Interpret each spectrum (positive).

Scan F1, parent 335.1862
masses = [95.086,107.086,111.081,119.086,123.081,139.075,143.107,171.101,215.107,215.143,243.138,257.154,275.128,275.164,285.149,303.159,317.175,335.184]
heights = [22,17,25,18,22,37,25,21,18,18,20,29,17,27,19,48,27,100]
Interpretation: The ion is C19H27O5+. tR 497 s.
Annotated peaks: 335.184: precursor; 317.175: C19H25O4+ (H2O lost); 303.159: C18H23O4+ (CH4O lost); 285.149: C18H21O3+ (CH6O2 lost); 275.164: C17H23O3+ (C2H4O2 lost); 275.128: C16H19O4+ (C3H8O lost); 257.154: C17H21O2+ (C2H6O3 lost); 243.138: C16H19O2+ (C3H8O3 lost); 215.143: C15H19O+ (C4H8O4 lost); 215.107: C14H15O2+ (C5H12O3 lost); 171.101: C9H15O3+ (C10H12O2 lost); 143.107: C8H15O2+ (C11H12O3 lost); 139.075: C8H11O2+ (C11H16O3 lost); 119.086: C9H11+; 111.081: C7H11O+; 107.086: C8H11+; 95.086: C7H11+

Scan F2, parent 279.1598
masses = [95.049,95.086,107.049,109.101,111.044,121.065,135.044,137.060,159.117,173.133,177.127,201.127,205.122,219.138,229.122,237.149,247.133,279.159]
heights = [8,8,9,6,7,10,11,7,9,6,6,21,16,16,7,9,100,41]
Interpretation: The ion is C16H23O4+. tR 487 s.
Annotated peaks: 279.159: precursor; 247.133: C15H19O3+ (CH4O lost); 237.149: C14H21O3+ (C2H2O lost); 229.122: C15H17O2+ (CH6O2 lost); 219.138: C14H19O2+ (C2H4O2 lost); 205.122: C13H17O2+ (C3H6O2 lost); 201.127: C14H17O+ (C2H6O3 lost); 177.127: C12H17O+ (C4H6O3 lost); 173.133: C13H17+ (C3H6O4 lost); 159.117: C12H15+ (C4H8O4 lost); 137.060: C8H9O2+ (C8H14O2 lost); 135.044: C8H7O2+ (C8H16O2 lost); 121.065: C8H9O+ (C8H14O3 lost); 111.044: C6H7O2+ (C10H16O2 lost); 109.101: C8H13+ (C8H10O4 lost); 107.049: C7H7O+ (C9H16O3 lost); 95.086: C7H11+ (C9H12O4 lost); 95.049: C6H7O+ (C10H16O3 lost)

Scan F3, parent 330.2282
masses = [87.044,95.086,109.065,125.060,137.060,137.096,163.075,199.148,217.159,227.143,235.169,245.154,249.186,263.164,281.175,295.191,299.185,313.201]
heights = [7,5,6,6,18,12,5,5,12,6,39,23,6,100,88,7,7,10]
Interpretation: The ion is C17H32NO5+. tR 485 s.
Annotated peaks: 313.201: C17H29O5+ (NH3 lost); 299.185: C16H27O5+ (CH5N lost); 295.191: C17H27O4+ (H2O + NH3 lost); 281.175: C16H25O4+ (CH7NO lost); 263.164: C16H23O3+ (CH9NO2 lost); 249.186: C16H25O2+ (CH7NO3 lost); 245.154: C16H21O2+ (CH11NO3 lost); 235.169: C15H23O2+ (C2H9NO3 lost); 227.143: C16H19O+ (CH13NO4 lost); 217.159: C15H21O+ (C2H11NO4 lost); 199.148: C15H19+ (C2H13NO5 lost); 163.075: C10H11O2+ (C7H21NO3 lost); 137.096: C9H13O+ (C8H19NO4 lost); 137.060: C8H9O2+ (C9H23NO3 lost); 125.060: C7H9O2+; 109.065: C7H9O+; 95.086: C7H11+; 87.044: C4H7O2+

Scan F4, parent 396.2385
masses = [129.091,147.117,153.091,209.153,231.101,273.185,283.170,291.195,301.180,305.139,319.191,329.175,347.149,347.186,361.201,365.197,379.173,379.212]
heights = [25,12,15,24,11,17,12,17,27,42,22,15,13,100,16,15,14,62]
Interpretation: C21H34NO6+; most likely C21H30O6 as [M+NH4]+. No structure assigned. tR 492 s.
Annotated peaks: 379.212: C21H31O6+ (NH3 lost); 365.197: C20H29O6+ (CH5N lost); 361.201: C21H29O5+ (H2O + NH3 lost); 347.186: C20H27O5+ (CH7NO lost); 329.175: C20H25O4+ (CH9NO2 lost); 319.191: C19H27O4+ (C2H7NO2 lost); 301.180: C19H25O3+ (C2H9NO3 lost); 291.195: C18H27O3+ (C3H7NO3 lost); 283.170: C19H23O2+ (C2H11NO4 lost); 273.185: C18H25O2+ (C3H9NO4 lost); 209.153: C13H21O2+ (C8H13NO4 lost); 153.091: C9H13O2+; 147.117: C11H15+; 129.091: C7H13O2+

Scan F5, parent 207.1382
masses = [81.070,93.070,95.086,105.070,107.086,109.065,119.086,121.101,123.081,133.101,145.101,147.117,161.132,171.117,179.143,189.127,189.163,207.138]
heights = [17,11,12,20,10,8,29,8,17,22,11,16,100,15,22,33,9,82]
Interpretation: The ion is C13H19O2+. tR 496 s.
Annotated peaks: 207.138: precursor; 189.127: C13H17O+ (H2O lost); 179.143: C12H19O+ (CO lost); 171.117: C13H15+ (2 H2O lost); 161.132: C12H17+ (CH2O2 lost); 147.117: C11H15+ (C2H4O2 lost); 145.101: C11H13+ (C2H6O2 lost); 133.101: C10H13+ (C3H6O2 lost); 121.101: C9H13+ (C4H6O2 lost); 119.086: C9H11+ (C4H8O2 lost); 109.065: C7H9O+ (C6H10O lost); 107.086: C8H11+ (C5H8O2 lost); 105.070: C8H9+ (C5H10O2 lost); 95.086: C7H11+ (C6H8O2 lost); 93.070: C7H9+ (C6H10O2 lost); 81.070: C6H9+ (C7H10O2 lost)

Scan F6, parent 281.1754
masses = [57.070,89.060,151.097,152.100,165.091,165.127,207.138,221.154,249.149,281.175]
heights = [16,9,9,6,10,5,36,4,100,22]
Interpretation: The ion is C16H25O4+. tR 509 s.
Annotated peaks: 281.175: precursor; 249.149: C15H21O3+ (CH4O lost); 221.154: C14H21O2+ (C2H4O2 lost); 207.138: C13H19O2+ (C3H6O2 lost); 165.127: C11H17O+ (C5H8O3 lost); 165.091: C10H13O2+ (C6H12O2 lost); 151.097: C6H15O4+ (C10H10 lost); 57.070: C4H9+

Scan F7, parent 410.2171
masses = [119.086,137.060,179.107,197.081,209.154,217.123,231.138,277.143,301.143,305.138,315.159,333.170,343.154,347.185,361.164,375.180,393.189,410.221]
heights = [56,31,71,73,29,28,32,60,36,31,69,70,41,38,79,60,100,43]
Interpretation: C21H32NO7+; most likely C21H28O7 as [M+NH4]+. No structure assigned. tR 481 s.
Annotated peaks: 410.221: precursor; 393.189: C21H29O7+ (NH3 lost); 375.180: C21H27O6+ (H2O + NH3 lost); 361.164: C20H25O6+ (CH7NO lost); 347.185: C20H27O5+ (CH5NO2 lost); 343.154: C20H23O5+ (CH9NO2 lost); 333.170: C19H25O5+ (C2H7NO2 lost); 315.159: C19H23O4+ (C2H9NO3 lost); 305.138: C17H21O5+ (C4H11NO2 lost); 301.143: C18H21O4+ (C3H11NO3 lost); 277.143: C16H21O4+ (C5H11NO3 lost); 231.138: C15H19O2+ (C6H13NO5 lost); 217.123: C14H17O2+ (C7H15NO5 lost); 209.154: C13H21O2+; 197.081: C10H13O4+; 179.107: C11H15O2+; 137.060: C8H9O2+; 119.086: C9H11+

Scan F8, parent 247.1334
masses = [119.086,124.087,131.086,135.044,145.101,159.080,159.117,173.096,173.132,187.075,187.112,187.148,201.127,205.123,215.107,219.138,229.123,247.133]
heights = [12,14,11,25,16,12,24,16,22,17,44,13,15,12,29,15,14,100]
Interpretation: The ion is C15H19O3+. May be an in-source fragment of F2. tR 488 s.
Annotated peaks: 247.133: precursor; 229.123: C15H17O2+ (H2O lost); 219.138: C14H19O2+ (CO lost); 215.107: C14H15O2+ (CH4O lost); 205.123: C13H17O2+ (C2H2O lost); 201.127: C14H17O+ (CH2O2 lost); 187.112: C13H15O+ (C2H4O2 lost); 187.075: C12H11O2+ (C3H8O lost); 173.132: C13H17+ (C2H2O3 lost); 173.096: C12H13O+ (C3H6O2 lost); 159.117: C12H15+ (C3H4O3 lost); 159.080: C11H11O+ (C4H8O2 lost); 145.101: C11H13+ (C4H6O3 lost); 135.044: C8H7O2+ (C7H12O lost); 131.086: C10H11+ (C5H8O3 lost); 119.086: C9H11+ (C6H8O3 lost)

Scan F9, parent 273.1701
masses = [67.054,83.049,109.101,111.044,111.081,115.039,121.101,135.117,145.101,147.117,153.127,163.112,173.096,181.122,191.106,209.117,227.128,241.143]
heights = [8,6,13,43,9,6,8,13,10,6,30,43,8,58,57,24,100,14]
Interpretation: C14H25O5+; most likely C14H24O5 as [M+H]+. No structure assigned. tR 484 s.
Annotated peaks: 241.143: C13H21O4+ (CH4O lost); 227.128: C12H19O4+ (C2H6O lost); 209.117: C12H17O3+ (C2H8O2 lost); 191.106: C12H15O2+ (C2H10O3 lost); 181.122: C11H17O2+ (C3H8O3 lost); 173.096: C12H13O+ (C2H12O4 lost); 163.112: C11H15O+ (C3H10O4 lost); 153.127: C10H17O+ (C4H8O4 lost); 147.117: C11H15+ (C3H10O5 lost); 145.101: C11H13+ (C3H12O5 lost); 135.117: C10H15+ (C4H10O5 lost); 121.101: C9H13+ (C5H12O5 lost); 115.039: C5H7O3+ (C9H18O2 lost); 111.081: C7H11O+ (C7H14O4 lost); 111.044: C6H7O2+ (C8H18O3 lost); 109.101: C8H13+ (C6H12O5 lost); 83.049: C5H7O+ (C9H18O4 lost); 67.054: C5H7+

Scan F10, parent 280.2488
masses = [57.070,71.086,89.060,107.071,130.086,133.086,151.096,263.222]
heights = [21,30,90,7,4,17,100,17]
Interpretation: C14H34NO4+; most likely C14H30O4 as [M+NH4]+. No structure assigned. tR 512 s.
Structure candidates for C14H30O4 [M+NH4]+, most likely first: 2-[2-(2-octoxyethoxy)ethoxy]ethanol, CCCCCCCCOCCOCCOCCO (43%); other (57%)
Annotated peaks: 263.222: C14H31O4+ (NH3 lost); 151.096: C6H15O4+ (C8H19N lost); 107.071: C4H11O3+ (C10H23NO lost); 71.086: C5H11+; 57.070: C4H9+

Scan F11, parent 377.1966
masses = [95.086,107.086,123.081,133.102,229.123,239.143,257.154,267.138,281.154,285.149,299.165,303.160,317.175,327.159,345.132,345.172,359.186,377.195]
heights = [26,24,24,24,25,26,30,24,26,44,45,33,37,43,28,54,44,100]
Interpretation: The ion is C21H29O6+. tR 494 s.
Annotated peaks: 377.195: precursor; 359.186: C21H27O5+ (H2O lost); 345.172: C20H25O5+ (CH4O lost); 327.159: C20H23O4+ (CH6O2 lost); 317.175: C19H25O4+ (C2H4O2 lost); 303.160: C18H23O4+ (C3H6O2 lost); 299.165: C19H23O3+ (C2H6O3 lost); 285.149: C18H21O3+ (C3H8O3 lost); 281.154: C19H21O2+ (C2H8O4 lost); 267.138: C18H19O2+ (C3H10O4 lost); 257.154: C17H21O2+ (C4H8O4 lost); 239.143: C17H19O+ (C4H10O5 lost); 229.123: C15H17O2+ (C6H12O4 lost); 133.102: C10H13+; 107.086: C8H11+; 95.086: C7H11+

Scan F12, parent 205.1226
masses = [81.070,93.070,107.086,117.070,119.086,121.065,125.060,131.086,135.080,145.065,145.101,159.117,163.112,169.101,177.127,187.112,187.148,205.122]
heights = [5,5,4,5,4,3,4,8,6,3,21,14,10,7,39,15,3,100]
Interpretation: The ion is C13H17O2+. tR 504 s.
Annotated peaks: 205.122: precursor; 187.112: C13H15O+ (H2O lost); 177.127: C12H17O+ (CO lost); 169.101: C13H13+ (2 H2O lost); 163.112: C11H15O+ (C2H2O lost); 159.117: C12H15+ (CH2O2 lost); 145.101: C11H13+ (C2H4O2 lost); 145.065: C10H9O+ (C3H8O lost); 135.080: C9H11O+ (C4H6O lost); 131.086: C10H11+ (C3H6O2 lost); 125.060: C7H9O2+ (C6H8 lost); 121.065: C8H9O+ (C5H8O lost); 119.086: C9H11+ (C4H6O2 lost); 117.070: C9H9+ (C4H8O2 lost); 107.086: C8H11+ (C5H6O2 lost); 93.070: C7H9+ (C6H8O2 lost); 81.070: C6H9+ (C7H8O2 lost)

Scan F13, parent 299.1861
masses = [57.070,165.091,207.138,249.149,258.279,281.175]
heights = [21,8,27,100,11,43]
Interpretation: The ion is C16H27O5+. tR 510 s.
Annotated peaks: 281.175: C16H25O4+ (H2O lost); 249.149: C15H21O3+ (CH6O2 lost); 207.138: C13H19O2+ (C3H8O3 lost); 165.091: C10H13O2+ (C6H14O3 lost); 57.070: C4H9+

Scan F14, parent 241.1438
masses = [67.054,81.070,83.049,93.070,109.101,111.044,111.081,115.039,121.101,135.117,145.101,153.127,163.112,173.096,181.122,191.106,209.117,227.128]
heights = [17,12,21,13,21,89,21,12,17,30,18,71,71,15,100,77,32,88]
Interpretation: The ion is C13H21O4+. tR 484 s.
Annotated peaks: 227.128: C12H19O4+ (CH2 lost); 209.117: C12H17O3+ (CH4O lost); 191.106: C12H15O2+ (CH6O2 lost); 181.122: C11H17O2+ (C2H4O2 lost); 173.096: C12H13O+ (CH8O3 lost); 163.112: C11H15O+ (C2H6O3 lost); 153.127: C10H17O+ (C3H4O3 lost); 145.101: C11H13+ (C2H8O4 lost); 135.117: C10H15+ (C3H6O4 lost); 121.101: C9H13+ (C4H8O4 lost); 115.039: C5H7O3+ (C8H14O lost); 111.081: C7H11O+ (C6H10O3 lost); 111.044: C6H7O2+ (C7H14O2 lost); 109.101: C8H13+ (C5H8O4 lost); 93.070: C7H9+ (C6H12O4 lost); 83.049: C5H7O+ (C8H14O3 lost); 81.070: C6H9+ (C7H12O4 lost); 67.054: C5H7+ (C8H14O4 lost)

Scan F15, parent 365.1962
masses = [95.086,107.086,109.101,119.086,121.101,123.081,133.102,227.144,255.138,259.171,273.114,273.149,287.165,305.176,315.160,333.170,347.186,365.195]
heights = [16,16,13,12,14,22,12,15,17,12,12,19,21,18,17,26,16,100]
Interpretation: The ion is C20H29O6+. tR 498 s.
Annotated peaks: 365.195: precursor; 347.186: C20H27O5+ (H2O lost); 333.170: C19H25O5+ (CH4O lost); 315.160: C19H23O4+ (CH6O2 lost); 305.176: C18H25O4+ (C2H4O2 lost); 287.165: C18H23O3+ (C2H6O3 lost); 273.149: C17H21O3+ (C3H8O3 lost); 259.171: C17H23O2+ (C3H6O4 lost); 255.138: C17H19O2+ (C3H10O4 lost); 227.144: C16H19O+ (C4H10O5 lost); 133.102: C10H13+; 121.101: C9H13+; 119.086: C9H11+; 109.101: C8H13+; 107.086: C8H11+; 95.086: C7H11+

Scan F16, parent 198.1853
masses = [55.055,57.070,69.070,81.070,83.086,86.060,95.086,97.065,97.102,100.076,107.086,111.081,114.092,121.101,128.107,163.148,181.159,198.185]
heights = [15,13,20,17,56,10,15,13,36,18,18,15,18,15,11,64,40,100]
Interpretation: The ion is C12H24NO+. tR 483 s.
Annotated peaks: 198.185: precursor; 181.159: C12H21O+ (NH3 lost); 163.148: C12H19+ (H2O + NH3 lost); 128.107: C7H14NO+ (C5H10 lost); 121.101: C9H13+ (C3H11NO lost); 114.092: C6H12NO+ (C6H12 lost); 111.081: C7H11O+ (C5H13N lost); 107.086: C8H11+ (C4H13NO lost); 100.076: C5H10NO+ (C7H14 lost); 97.102: C7H13+ (C5H11NO lost); 97.065: C6H9O+ (C6H15N lost); 95.086: C7H11+ (C5H13NO lost); 86.060: C4H8NO+ (C8H16 lost); 83.086: C6H11+ (C6H13NO lost); 81.070: C6H9+ (C6H15NO lost); 69.070: C5H9+ (C7H15NO lost); 57.070: C4H9+ (C8H15NO lost); 55.055: C4H7+ (C8H17NO lost)

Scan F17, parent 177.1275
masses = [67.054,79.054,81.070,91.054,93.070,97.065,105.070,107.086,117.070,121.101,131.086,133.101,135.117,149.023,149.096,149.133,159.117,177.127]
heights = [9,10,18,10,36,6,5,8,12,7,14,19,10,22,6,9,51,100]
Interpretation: The ion is C12H17O+. tR 494 s.
Annotated peaks: 177.127: precursor; 159.117: C12H15+ (H2O lost); 149.133: C11H17+ (CO lost); 149.096: C10H13O+ (C2H4 lost); 135.117: C10H15+ (C2H2O lost); 133.101: C10H13+ (C2H4O lost); 131.086: C10H11+ (C2H6O lost); 121.101: C9H13+ (C3H4O lost); 117.070: C9H9+ (C3H8O lost); 107.086: C8H11+ (C4H6O lost); 105.070: C8H9+ (C4H8O lost); 97.065: C6H9O+ (C6H8 lost); 93.070: C7H9+ (C5H8O lost); 91.054: C7H7+ (C5H10O lost); 81.070: C6H9+ (C6H8O lost); 79.054: C6H7+ (C6H10O lost); 67.054: C5H7+ (C7H10O lost)

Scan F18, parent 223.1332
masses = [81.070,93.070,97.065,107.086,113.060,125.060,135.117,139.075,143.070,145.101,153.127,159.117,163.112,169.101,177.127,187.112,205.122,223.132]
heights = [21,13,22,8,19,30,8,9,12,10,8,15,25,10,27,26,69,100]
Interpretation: The ion is C13H19O3+. tR 504 s.
Annotated peaks: 223.132: precursor; 205.122: C13H17O2+ (H2O lost); 187.112: C13H15O+ (2 H2O lost); 177.127: C12H17O+ (CH2O2 lost); 169.101: C13H13+ (3 H2O lost); 163.112: C11H15O+ (C2H4O2 lost); 159.117: C12H15+ (CH2O2 + H2O lost); 153.127: C10H17O+ (C3H2O2 lost); 145.101: C11H13+ (C2H6O3 lost); 143.070: C7H11O3+ (C6H8 lost); 139.075: C8H11O2+ (C5H8O lost); 135.117: C10H15+ (C3H4O3 lost); 125.060: C7H9O2+ (C6H10O lost); 113.060: C6H9O2+ (C7H10O lost); 107.086: C8H11+ (C5H8O3 lost); 97.065: C6H9O+ (C7H10O2 lost); 93.070: C7H9+ (C6H10O3 lost); 81.070: C6H9+ (C7H10O3 lost)

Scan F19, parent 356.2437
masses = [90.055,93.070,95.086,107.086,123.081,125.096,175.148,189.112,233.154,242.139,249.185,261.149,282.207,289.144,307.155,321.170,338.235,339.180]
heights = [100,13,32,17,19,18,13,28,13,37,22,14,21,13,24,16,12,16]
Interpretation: The ion is C19H34NO5+. Class: Carboxylic acids and derivatives. tR 500 s.
Annotated peaks: 282.207: C16H28NO3+ (C3H6O2 lost); 261.149: C16H21O3+ (C3H13NO2 lost); 249.185: C16H25O2+ (C3H9NO3 lost); 242.139: C12H20NO4+ (C7H14O lost); 189.112: C9H17O4+ (C10H17NO lost); 175.148: C13H19+ (C6H15NO5 lost); 125.096: C8H13O+; 107.086: C8H11+; 95.086: C7H11+; 93.070: C7H9+; 90.055: C3H8NO2+

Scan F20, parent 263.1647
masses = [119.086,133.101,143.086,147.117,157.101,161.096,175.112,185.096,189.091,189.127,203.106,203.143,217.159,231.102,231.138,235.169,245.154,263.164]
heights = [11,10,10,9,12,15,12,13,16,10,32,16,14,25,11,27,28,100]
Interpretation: The ion is C16H23O3+. Possibly formed in the source. tR 486 s.
Annotated peaks: 263.164: precursor; 245.154: C16H21O2+ (H2O lost); 235.169: C15H23O2+ (CO lost); 231.138: C15H19O2+ (CH4O lost); 217.159: C15H21O+ (CH2O2 lost); 203.143: C14H19O+ (C2H4O2 lost); 203.106: C13H15O2+ (C3H8O lost); 189.127: C13H17O+ (C3H6O2 lost); 189.091: C12H13O2+ (C4H10O lost); 185.096: C13H13O+ (C3H10O2 lost); 175.112: C12H15O+ (C4H8O2 lost); 161.096: C11H13O+ (C5H10O2 lost); 157.101: C12H13+ (C4H10O3 lost); 147.117: C11H15+ (C5H8O3 lost); 143.086: C11H11+ (C5H12O3 lost); 133.101: C10H13+ (C6H10O3 lost); 119.086: C9H11+ (C7H12O3 lost)

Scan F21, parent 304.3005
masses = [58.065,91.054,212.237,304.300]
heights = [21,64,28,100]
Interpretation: [M]+ of C21H38N: Benzododecinium, CCCCCCCCCCCC[N+](C)(C)Cc1ccccc1, or an isomer much like it. Class: Benzene and substituted derivatives. tR 511 s.
Structure candidates for C21H38N [M]+, most likely first: Benzododecinium, CCCCCCCCCCCC[N+](C)(C)Cc1ccccc1 (97%); other (3%)
Annotated peaks: 304.300: precursor; 212.237: C14H30N+ (C7H8 lost); 91.054: C7H7+; 58.065: C3H8N+

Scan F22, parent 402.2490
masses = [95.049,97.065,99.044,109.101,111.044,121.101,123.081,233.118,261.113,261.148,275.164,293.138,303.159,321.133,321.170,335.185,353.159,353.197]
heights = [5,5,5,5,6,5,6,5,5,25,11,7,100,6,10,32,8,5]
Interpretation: C20H36NO7+; most likely C20H32O7 as [M+NH4]+. No structure assigned. tR 482 s.
Annotated peaks: 353.197: C19H29O6+ (CH7NO lost); 335.185: C19H27O5+ (CH9NO2 lost); 321.170: C18H25O5+ (C2H11NO2 lost); 303.159: C18H23O4+ (C2H13NO3 lost); 275.164: C17H23O3+ (C3H13NO4 lost); 121.101: C9H13+; 111.044: C6H7O2+; 109.101: C8H13+; 99.044: C5H7O2+; 97.065: C6H9O+; 95.049: C6H7O+

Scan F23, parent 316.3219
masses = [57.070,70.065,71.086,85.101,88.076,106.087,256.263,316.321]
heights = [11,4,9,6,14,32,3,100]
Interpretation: The ion is C19H42NO2+. tR 489 s.
Annotated peaks: 316.321: precursor; 256.263: C16H34NO+ (C3H8O lost); 85.101: C6H13+; 71.086: C5H11+; 57.070: C4H9+

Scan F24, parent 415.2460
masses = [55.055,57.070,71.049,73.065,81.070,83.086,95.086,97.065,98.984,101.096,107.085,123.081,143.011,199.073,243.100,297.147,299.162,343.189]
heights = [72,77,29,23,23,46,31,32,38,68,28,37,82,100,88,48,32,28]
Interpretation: C18H40O8P+; most likely C18H39O8P as [M+H]+. No structure assigned. Class: Organic phosphoric acids and derivatives. tR 488 s.
Structure candidates for C18H39O8P [M+H]+, most likely first: bis(2-butoxyethyl) 2-(3-hydroxybutoxy)ethyl phosphate, CCCCOCCOP(=O)(OCCOCCCC)OCCOCCC(C)O (7%); bis(2-butoxyethyl) 2-(4-hydroxybutoxy)ethyl phosphate, CCCCOCCOP(=O)(OCCOCCCC)OCCOCCCCO (4%); other (89%)
Annotated peaks: 343.189: C14H32O7P+ (C4H8O lost); 299.162: C12H28O6P+ (C6H12O2 lost); 297.147: C12H26O6P+ (C6H14O2 lost); 243.100: C8H20O6P+ (C10H20O2 lost); 199.073: C6H16O5P+; 143.011: C2H8O5P+; 107.085: C8H11+; 101.096: C6H13O+; 98.984: H4O4P+; 97.065: C6H9O+; 95.086: C7H11+; 83.086: C6H11+; 81.070: C6H9+; 73.065: C4H9O+; 71.049: C4H7O+; 57.070: C4H9+; 55.055: C4H7+

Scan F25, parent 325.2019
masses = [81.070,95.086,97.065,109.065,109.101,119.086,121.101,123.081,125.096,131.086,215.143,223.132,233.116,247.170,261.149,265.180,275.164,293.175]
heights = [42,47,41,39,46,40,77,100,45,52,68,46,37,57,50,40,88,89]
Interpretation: The ion is C18H29O5+. tR 507 s.
Annotated peaks: 293.175: C17H25O4+ (CH4O lost); 275.164: C17H23O3+ (CH6O2 lost); 265.180: C16H25O3+ (C2H4O2 lost); 261.149: C16H21O3+ (C2H8O2 lost); 247.170: C16H23O2+ (C2H6O3 lost); 215.143: C15H19O+ (C3H10O4 lost); 131.086: C10H11+ (C8H18O5 lost); 125.096: C8H13O+; 121.101: C9H13+; 119.086: C9H11+; 109.101: C8H13+; 109.065: C7H9O+; 97.065: C6H9O+; 95.086: C7H11+; 81.070: C6H9+

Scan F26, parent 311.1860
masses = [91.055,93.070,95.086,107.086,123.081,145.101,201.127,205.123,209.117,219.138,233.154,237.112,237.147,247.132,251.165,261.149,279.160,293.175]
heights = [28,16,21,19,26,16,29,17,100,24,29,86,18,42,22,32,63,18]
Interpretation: The ion is C17H27O5+. tR 489 s.
Annotated peaks: 293.175: C17H25O4+ (H2O lost); 279.160: C16H23O4+ (CH4O lost); 261.149: C16H21O3+ (CH6O2 lost); 251.165: C15H23O3+ (C2H4O2 lost); 247.132: C15H19O3+ (C2H8O2 lost); 237.112: C13H17O4+ (C4H10O lost); 233.154: C15H21O2+ (C2H6O3 lost); 219.138: C14H19O2+ (C3H8O3 lost); 209.117: C12H17O3+ (C5H10O2 lost); 205.123: C13H17O2+ (C4H10O3 lost); 201.127: C14H17O+ (C3H10O4 lost); 145.101: C11H13+ (C6H14O5 lost); 107.086: C8H11+; 95.086: C7H11+; 93.070: C7H9+; 91.055: C7H7+

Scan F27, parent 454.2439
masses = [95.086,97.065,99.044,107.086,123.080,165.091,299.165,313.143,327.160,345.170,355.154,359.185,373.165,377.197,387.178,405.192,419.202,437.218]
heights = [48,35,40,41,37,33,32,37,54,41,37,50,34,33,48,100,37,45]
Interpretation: C23H36NO8+; most likely C23H32O8 as [M+NH4]+. No structure assigned. tR 506 s.
Annotated peaks: 437.218: C23H33O8+ (NH3 lost); 405.192: C22H29O7+ (CH7NO lost); 377.197: C21H29O6+ (C2H7NO2 lost); 373.165: C21H25O6+ (C2H11NO2 lost); 359.185: C21H27O5+ (C2H9NO3 lost); 355.154: C21H23O5+ (C2H13NO3 lost); 345.170: C20H25O5+ (C3H11NO3 lost); 327.160: C20H23O4+ (C3H13NO4 lost); 165.091: C10H13O2+; 107.086: C8H11+; 99.044: C5H7O2+; 97.065: C6H9O+; 95.086: C7H11+

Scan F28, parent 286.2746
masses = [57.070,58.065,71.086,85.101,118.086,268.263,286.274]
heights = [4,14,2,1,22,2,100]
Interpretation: The ion is C17H36NO2+. tR 484 s.
Structure candidates for C17H36NO2 [M]+, most likely first: 2-carboxyethyl-dodecyl-dimethylazanium, CCCCCCCCCCCC[N+](C)(C)CCC(=O)O (43%); other (57%)
Annotated peaks: 286.274: precursor; 268.263: C17H34NO+ (H2O lost); 118.086: C5H12NO2+ (C12H24 lost); 85.101: C6H13+; 71.086: C5H11+; 58.065: C3H8N+; 57.070: C4H9+

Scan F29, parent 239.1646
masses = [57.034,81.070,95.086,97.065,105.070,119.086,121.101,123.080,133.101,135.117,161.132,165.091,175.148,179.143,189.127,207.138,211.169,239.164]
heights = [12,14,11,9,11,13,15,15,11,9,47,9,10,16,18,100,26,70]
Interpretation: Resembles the [M+H]+ spectrum of Methyl jasmonate (CCC=CCC1C(=O)CCC1CC(=O)OC, m/z 225.1485); the precursor differs by +CH2. 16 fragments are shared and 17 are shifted. So [M+H]+ of C14H22O3. Most simply one more CH2 (methylated form or homolog), position undetermined. The scaffold is a hypothesis. tR 490 s.
Annotated peaks: 239.164: precursor; 207.138: C13H19O2+ (CH4O lost); 189.127: C13H17O+ (CH6O2 lost); 179.143: C12H19O+ (C2H4O2 lost); 175.148: C13H19+ (CH2O2 + H2O lost); 165.091: C10H13O2+ (C4H10O lost); 161.132: C12H17+ (C2H6O3 lost); 135.117: C10H15+ (C4H8O3 lost); 133.101: C10H13+ (C4H10O3 lost); 121.101: C9H13+ (C5H10O3 lost); 119.086: C9H11+ (C5H12O3 lost); 105.070: C8H9+ (C6H14O3 lost); 97.065: C6H9O+ (C8H14O2 lost); 95.086: C7H11+ (C7H12O3 lost); 81.070: C6H9+ (C8H14O3 lost); 57.034: C3H5O+ (C11H18O2 lost)

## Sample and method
Listed for the study as a whole: environmental samples, Synechococcus
Acquired on: Q Exactive
Study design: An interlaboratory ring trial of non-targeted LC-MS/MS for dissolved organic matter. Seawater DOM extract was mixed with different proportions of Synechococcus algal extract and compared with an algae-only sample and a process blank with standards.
Method: positive mode, Q Exactive, MS2 DDA
Material: marine DOM extract only
Dataset: DOM LCMS Interlab Ring Trial - Lab 2
